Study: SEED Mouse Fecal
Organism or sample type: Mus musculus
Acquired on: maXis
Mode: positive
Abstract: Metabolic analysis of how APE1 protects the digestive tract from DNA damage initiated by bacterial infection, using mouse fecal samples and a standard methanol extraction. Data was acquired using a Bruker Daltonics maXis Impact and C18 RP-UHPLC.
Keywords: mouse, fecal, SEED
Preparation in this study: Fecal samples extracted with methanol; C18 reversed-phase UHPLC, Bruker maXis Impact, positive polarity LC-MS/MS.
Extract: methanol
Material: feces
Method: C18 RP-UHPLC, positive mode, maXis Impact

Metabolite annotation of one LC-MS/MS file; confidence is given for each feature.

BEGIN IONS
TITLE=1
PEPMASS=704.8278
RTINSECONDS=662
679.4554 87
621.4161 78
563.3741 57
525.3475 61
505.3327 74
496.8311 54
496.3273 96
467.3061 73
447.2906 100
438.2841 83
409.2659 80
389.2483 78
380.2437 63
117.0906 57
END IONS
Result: No confident match or formula.

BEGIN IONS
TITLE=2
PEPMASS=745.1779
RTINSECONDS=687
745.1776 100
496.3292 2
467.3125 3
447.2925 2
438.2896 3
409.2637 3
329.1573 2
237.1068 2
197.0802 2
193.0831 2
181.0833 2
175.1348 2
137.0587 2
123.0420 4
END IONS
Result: No confident match or formula.

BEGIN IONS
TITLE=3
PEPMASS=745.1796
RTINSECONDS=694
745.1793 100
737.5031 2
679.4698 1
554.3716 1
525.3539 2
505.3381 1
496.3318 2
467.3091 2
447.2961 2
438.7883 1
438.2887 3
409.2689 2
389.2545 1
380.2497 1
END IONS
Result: No confident match or formula.

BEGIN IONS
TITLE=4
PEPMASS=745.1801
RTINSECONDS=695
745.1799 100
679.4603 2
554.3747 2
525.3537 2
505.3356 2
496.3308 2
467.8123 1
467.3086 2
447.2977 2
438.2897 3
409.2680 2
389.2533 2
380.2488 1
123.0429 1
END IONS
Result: No confident match or formula.
